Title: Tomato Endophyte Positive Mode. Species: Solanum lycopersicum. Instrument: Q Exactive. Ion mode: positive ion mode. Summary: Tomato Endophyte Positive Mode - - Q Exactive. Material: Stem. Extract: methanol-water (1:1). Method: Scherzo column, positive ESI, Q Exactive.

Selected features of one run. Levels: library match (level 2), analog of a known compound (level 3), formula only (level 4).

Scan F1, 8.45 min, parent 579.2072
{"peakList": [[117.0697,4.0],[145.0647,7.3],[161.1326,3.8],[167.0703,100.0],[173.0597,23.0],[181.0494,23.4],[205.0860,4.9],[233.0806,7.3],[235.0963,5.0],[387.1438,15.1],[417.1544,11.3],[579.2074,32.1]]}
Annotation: Fragments: 387.1438 C21H23O7+, 181.0494 C9H9O4+, 173.0597 C11H9O2+, 167.0703 C9H11O3+. The ion is C28H35O13+. Likely class: Lignan glycosides.
Possible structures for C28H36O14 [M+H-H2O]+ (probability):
- 15% COc1cc(C2OCC3(OC4OC(CO)C(O)C(O)C4O)C(c4cc(OC)c(O)c(OC)c4)OCC23)cc(OC)c1O
- 85% other

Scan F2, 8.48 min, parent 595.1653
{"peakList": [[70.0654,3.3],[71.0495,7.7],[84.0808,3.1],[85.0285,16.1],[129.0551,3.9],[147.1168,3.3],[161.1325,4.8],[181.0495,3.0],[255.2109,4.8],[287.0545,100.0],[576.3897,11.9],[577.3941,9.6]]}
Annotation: Peaks explained: 287.0545 C15H11O6+, 85.0285 C4H5O2+. Level 3: C27H30O15 | [M+H]+ | kaempferol-3-O-rutinoside or isomer | CC1OC(OCC2OC(Oc3c(-c4ccc(O)cc4)oc4cc(O)cc(O)c4c3=O)C(O)C(O)C2O)C(O)C(O)C1O The spectrum does not separate it from Kaempferol-7-O-neohesperidoside (CC1OC(OC2C(Oc3c(-c4ccc(O)cc4)oc4cc(O)cc(O)c4c3=O)OC(CO)C(O)C2O)C(O)C(O)C1O).

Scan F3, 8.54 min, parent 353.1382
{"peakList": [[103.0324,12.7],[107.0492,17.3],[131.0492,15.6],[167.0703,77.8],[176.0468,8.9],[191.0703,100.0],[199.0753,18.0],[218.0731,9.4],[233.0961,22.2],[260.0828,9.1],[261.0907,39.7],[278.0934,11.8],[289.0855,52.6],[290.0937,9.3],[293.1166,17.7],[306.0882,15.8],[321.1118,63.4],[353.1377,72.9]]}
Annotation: Fragment formulas: 321.1118 C20H17O4+, 289.0855 C19H13O3+, 191.0703 C11H11O3+, 167.0703 C9H11O3+. The ion is C21H21O5+.

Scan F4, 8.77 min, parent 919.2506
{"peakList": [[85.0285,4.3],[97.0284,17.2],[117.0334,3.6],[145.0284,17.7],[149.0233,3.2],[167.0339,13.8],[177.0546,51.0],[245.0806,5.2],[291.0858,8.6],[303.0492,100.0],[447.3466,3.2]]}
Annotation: The ion is C42H47O23+. Likely class: Flavonoids.

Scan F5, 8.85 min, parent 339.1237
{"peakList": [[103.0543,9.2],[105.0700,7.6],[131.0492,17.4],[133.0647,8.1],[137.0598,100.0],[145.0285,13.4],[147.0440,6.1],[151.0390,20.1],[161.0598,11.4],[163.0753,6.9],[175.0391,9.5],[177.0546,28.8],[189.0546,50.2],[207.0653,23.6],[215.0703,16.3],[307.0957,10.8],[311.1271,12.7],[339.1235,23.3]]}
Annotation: Main product ions: 207.0653 C11H11O4+, 189.0546 C11H9O3+, 177.0546 C10H9O3+, 137.0598 C8H9O2+. The ion is C20H19O5+.

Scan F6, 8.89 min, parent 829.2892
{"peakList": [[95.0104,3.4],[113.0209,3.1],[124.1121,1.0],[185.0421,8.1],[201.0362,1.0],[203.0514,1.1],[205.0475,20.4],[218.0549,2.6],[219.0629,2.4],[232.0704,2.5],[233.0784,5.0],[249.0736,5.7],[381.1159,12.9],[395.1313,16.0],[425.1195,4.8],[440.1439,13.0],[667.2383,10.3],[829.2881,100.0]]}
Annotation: Peaks explained: 395.1313 C17H24NaO9+, 381.1159 C16H22NaO9+, 205.0475 C9H10NaO4+, 185.0421 C6H10NaO5+. C39H50NaO18+; most likely C39H50O18 as [M+Na]+. No structure assigned.
Possible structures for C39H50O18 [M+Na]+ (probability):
- 19% COc1cc(C2OCC3C(c4cc(OC)c(OC(CO)C(O)c5cc(OC)c(OC6OC(CO)C(O)C(O)C6O)c(OC)c5)c(OC)c4)OCC23)cc(OC)c1O
- 7% COc1cc(C2OCC3C(c4cc(OC)c(OC(CO)C(O)c5ccc(OC)c(OC6OC(CO)C(O)C(O)C6O)c5OC)c(OC)c4)OCC23)cc(OC)c1O (in silico)
- 74% other

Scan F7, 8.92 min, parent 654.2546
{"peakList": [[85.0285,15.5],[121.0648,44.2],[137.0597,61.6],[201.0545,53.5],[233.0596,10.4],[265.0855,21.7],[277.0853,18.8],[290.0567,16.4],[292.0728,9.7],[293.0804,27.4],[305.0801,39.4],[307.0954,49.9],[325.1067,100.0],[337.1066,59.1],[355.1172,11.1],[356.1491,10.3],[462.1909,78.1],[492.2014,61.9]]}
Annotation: Fragments: 492.2014 C28H30NO7+, 462.1909 C27H28NO6+, 337.1066 C20H17O5+, 325.1067 C19H17O5+, 201.0545 C12H9O3+, 137.0597 C8H9O2+. C34H40NO12+; most likely C34H39NO12 as [M+H]+. No structure assigned. Likely class: 2-arylbenzofuran flavonoids.

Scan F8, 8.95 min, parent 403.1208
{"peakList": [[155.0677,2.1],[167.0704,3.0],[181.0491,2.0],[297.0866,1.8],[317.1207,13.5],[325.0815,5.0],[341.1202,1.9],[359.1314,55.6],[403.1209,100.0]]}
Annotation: C15H24NaO11+; most likely C15H24O11 as [M+Na]+. No structure assigned.

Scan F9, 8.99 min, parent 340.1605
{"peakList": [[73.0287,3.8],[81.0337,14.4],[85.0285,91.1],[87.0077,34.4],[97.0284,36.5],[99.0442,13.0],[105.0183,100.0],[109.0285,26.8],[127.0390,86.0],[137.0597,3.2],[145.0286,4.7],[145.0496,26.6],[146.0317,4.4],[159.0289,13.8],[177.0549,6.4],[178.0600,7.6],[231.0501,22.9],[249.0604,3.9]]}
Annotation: Fragments: 127.0390 C6H7O3+, 105.0183 C3H5O4+, 85.0285 C4H5O2+. C13H26NO9+; most likely C13H22O9 as [M+NH4]+. No structure assigned.
Possible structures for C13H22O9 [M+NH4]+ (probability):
- 11% CCCCOC1OC(COC(=O)CC(=O)O)C(O)C(O)C1O (in silico)
- 3% CC(C)COC1OC(COC(=O)CC(=O)O)C(O)C(O)C1O (in silico)
- 86% other

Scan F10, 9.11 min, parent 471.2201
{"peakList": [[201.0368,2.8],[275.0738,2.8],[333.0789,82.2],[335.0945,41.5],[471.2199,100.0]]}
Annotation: Main product ions: 335.0945 C11H20NaO10+, 333.0789 C11H18NaO10+. C21H36NaO10+; most likely C21H36O10 as [M+Na]+. No structure assigned.
Possible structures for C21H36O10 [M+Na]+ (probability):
- 9% CC(C)=CCCC(C)=CCOC1OC(COC2OC(CO)C(O)C2O)C(O)C(O)C1O
- 6% Linalyl beta-vicianoside, C=CC(C)(CCC=C(C)C)OC1OC(COC2OCC(O)C(O)C2O)C(O)C(O)C1O
- 5% C=CC(C)(CCC=C(C)C)OC1OC(COC2OC(CO)C(O)C2O)C(O)C(O)C1O
- 4% C=CC(C)(CCC=C(C)C)OC1OC(COC2OCC(O)(CO)C2O)C(O)C(O)C1O
- 76% other

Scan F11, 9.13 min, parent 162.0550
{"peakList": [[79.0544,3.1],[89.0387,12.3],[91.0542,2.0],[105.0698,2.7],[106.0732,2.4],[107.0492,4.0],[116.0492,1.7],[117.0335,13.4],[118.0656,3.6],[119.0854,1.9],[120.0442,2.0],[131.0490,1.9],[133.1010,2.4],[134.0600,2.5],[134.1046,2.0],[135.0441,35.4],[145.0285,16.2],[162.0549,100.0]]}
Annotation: Peaks explained: 145.0285 C9H5O2+, 135.0441 C8H7O2+, 117.0335 C8H5O+, 89.0387 C7H5+. The ion is C9H8NO2+.

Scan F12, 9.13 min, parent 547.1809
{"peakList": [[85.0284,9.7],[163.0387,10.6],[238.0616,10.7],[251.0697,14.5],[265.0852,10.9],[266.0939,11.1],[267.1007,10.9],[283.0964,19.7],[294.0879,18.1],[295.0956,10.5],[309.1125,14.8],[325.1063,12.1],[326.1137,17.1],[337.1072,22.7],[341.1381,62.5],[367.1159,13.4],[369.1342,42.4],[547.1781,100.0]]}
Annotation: Peaks explained: 369.1342 C21H21O6+, 341.1381 C20H21O5+, 337.1072 C20H17O5+, 309.1125 C19H17O4+, 283.0964 C17H15O4+, 251.0697 C16H11O3+. Best ion formula, uncertain: C27H31O12+.

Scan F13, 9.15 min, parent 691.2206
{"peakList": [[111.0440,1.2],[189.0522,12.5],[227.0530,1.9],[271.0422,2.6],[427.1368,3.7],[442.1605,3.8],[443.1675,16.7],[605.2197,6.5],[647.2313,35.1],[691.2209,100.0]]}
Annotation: Assigned ions: 647.2313 C30H40NaO14+, 443.1675 C22H28NaO8+, 189.0522 C9H10NaO3+. C31H40NaO16+; most likely C31H40O16 as [M+Na]+. No structure assigned.

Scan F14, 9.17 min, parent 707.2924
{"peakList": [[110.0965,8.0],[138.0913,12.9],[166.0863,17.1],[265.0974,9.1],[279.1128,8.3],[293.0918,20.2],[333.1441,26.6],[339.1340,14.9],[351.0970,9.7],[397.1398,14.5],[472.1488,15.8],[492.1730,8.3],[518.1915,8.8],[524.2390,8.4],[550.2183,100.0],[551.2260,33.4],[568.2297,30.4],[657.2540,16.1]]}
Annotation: Peaks explained: 568.2297 C29H34N3O9+, 550.2183 C29H32N3O8+, 333.1441 C17H21N2O5+, 293.0918 C17H13N2O3+. C36H43N4O11+; most likely C36H42N4O11 as [M+H]+. No structure assigned. Likely class: Tetrapyrroles and derivatives.

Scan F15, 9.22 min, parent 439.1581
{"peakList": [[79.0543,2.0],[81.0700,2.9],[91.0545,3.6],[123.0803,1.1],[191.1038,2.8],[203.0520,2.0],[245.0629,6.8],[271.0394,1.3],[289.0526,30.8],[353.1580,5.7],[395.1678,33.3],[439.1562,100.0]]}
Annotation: Peaks explained: 395.1678 C18H28NaO8+, 289.0526 C9H14NaO9+. C19H28NaO10+; most likely C19H28O10 as [M+Na]+. No structure assigned.

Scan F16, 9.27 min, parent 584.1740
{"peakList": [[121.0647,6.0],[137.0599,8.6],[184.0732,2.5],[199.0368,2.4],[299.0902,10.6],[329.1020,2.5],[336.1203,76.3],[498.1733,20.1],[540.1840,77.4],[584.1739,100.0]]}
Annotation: Assigned ions: 540.1840 C26H31NNaO10+, 336.1203 C18H19NNaO4+. C27H31NNaO12+; most likely C27H31NO12 as [M+Na]+. No structure assigned. Likely class: Organooxygen compounds.
Possible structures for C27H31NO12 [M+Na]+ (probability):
- 11% COc1cc(C=CC(=O)NCCc2ccc(O)cc2)ccc1OC1OC(COC(=O)CC(=O)O)C(O)C(O)C1O (in silico)
- 6% COc1cc(C=CC(=O)NCCc2ccc(OC3OC(COC(=O)CC(=O)O)C(O)C(O)C3O)cc2)ccc1O (in silico)
- 83% other

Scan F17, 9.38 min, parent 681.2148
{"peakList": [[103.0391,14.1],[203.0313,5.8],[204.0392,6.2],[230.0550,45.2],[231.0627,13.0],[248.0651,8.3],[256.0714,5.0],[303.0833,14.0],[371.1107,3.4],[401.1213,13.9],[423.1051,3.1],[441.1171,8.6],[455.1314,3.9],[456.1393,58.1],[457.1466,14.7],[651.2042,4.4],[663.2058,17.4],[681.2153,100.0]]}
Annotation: Peaks explained: 663.2058 C33H36NaO13+, 457.1466 C22H26NaO9+, 303.0833 C14H16NaO6+, 231.0627 C11H12NaO4+, 203.0313 C9H8NaO4+, 103.0391 C4H7O3+. C33H38NaO14+; most likely C33H38O14 as [M+Na]+. No structure assigned.

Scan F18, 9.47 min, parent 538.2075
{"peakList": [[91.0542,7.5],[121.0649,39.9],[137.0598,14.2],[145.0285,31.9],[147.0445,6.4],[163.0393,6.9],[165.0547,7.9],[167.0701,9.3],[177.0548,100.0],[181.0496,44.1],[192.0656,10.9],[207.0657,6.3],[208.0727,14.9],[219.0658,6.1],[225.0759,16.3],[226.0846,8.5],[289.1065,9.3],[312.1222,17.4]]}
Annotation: Fragment formulas: 181.0496 C9H9O4+, 177.0548 C10H9O3+, 121.0649 C8H9O+. C29H32NO9+; most likely C29H31NO9 as [M+H]+. No structure assigned.
Possible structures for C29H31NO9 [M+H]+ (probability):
- 22% COc1cc(C=CC(=O)NCCc2ccc(O)cc2)ccc1OC(CO)C(=O)c1cc(OC)c(O)c(OC)c1 (in silico)
- 78% other

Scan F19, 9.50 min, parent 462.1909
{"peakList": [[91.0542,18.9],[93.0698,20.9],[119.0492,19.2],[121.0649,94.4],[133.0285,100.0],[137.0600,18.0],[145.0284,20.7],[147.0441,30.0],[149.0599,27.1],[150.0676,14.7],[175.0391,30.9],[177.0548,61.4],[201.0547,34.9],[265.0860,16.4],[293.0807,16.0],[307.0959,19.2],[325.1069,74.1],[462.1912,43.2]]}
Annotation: Assigned ions: 133.0285 C8H5O2+, 121.0649 C8H9O+. The ion is C27H28NO6+.

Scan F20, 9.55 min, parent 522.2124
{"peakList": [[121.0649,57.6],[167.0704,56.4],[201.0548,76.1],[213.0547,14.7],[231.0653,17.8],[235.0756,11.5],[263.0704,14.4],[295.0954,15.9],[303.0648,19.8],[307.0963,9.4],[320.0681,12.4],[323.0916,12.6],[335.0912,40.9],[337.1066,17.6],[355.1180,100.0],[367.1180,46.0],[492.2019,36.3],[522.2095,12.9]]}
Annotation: C29H32NO8+; most likely C29H31NO8 as [M+H]+. No structure assigned. Likely class: 2-arylbenzofuran flavonoids.
Possible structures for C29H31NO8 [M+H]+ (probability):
- 22% COc1cc(C2Oc3c(OC)cc(C=CC(=O)NCCc4ccc(O)cc4)cc3C2CO)cc(OC)c1O (in silico)
- 78% other

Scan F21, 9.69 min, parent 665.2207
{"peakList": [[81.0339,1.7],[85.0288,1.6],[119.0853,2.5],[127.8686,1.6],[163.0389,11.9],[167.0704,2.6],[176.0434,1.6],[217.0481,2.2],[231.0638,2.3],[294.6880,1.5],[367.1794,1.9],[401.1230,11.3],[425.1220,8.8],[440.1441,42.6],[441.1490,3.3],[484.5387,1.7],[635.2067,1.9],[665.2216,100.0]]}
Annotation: Main product ions: 401.1230 C21H21O8+, 163.0389 C9H7O3+. C33H38NaO13+; most likely C33H38O13 as [M+Na]+. No structure assigned. Likely class: Furanoid lignans.
Possible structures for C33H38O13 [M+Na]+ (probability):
- 23% HDPP-syringaresinol, COc1cc(C(=O)C(CO)Oc2c(OC)cc(C3OCC4C(c5cc(OC)c(O)c(OC)c5)OCC34)cc2OC)cc(OC)c1O (in silico)
- 77% other

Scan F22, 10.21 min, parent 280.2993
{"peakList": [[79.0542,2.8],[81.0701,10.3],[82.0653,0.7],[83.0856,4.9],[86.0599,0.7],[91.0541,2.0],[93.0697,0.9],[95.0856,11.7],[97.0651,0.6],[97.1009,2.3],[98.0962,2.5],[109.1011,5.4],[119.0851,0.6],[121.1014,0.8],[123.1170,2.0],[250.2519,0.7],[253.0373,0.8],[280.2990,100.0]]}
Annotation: Fragments: 109.1011 C8H13+, 98.0962 C6H12N+, 95.0856 C7H11+, 83.0856 C6H11+, 81.0701 C6H9+, 79.0542 C6H7+. The ion is C19H38N+.

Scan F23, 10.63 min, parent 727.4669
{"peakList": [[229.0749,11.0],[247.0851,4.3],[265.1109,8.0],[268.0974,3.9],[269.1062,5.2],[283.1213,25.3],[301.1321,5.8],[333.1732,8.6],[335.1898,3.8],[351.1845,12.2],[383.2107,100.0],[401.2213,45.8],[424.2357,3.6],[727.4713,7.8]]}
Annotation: No annotation.

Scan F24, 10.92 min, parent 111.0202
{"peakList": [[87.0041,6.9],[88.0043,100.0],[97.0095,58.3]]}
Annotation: No confident match or formula.

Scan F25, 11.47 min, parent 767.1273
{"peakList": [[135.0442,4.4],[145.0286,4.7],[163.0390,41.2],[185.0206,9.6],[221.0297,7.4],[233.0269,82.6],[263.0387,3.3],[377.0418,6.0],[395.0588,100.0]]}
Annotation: Fragments: 395.0588 C15H16NaO11+, 233.0269 C6H10NaO8+, 163.0390 C9H7O3+. The ion is C30H32NaO22+. Likely class: Organooxygen compounds.

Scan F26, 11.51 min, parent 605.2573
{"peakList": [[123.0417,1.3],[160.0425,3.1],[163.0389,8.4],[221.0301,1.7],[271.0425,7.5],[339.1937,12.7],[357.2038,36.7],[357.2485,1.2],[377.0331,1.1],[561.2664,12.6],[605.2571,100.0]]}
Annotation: C29H42NaO12+; most likely C29H42O12 as [M+Na]+. No structure assigned.

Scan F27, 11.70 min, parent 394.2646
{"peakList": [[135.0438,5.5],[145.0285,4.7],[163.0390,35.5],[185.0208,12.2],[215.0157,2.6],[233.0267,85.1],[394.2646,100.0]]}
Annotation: No confident match or formula.

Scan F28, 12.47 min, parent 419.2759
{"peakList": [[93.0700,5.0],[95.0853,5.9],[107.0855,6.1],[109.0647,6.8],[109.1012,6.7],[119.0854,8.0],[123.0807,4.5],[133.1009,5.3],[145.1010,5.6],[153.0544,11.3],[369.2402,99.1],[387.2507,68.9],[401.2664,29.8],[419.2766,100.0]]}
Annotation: Fragments: 401.2664 C23H38NaO4+, 387.2507 C22H36NaO4+. C23H40NaO5+; most likely C23H40O5 as [M+Na]+. No structure assigned. Likely class: Fatty Acyls.

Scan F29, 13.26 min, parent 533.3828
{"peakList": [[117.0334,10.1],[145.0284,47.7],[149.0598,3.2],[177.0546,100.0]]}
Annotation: Peaks explained: 177.0546 C10H9O3+, 145.0284 C9H5O2+, 117.0334 C8H5O+. The ion is C32H53O6+. Likely class: Cinnamic acids and derivatives.
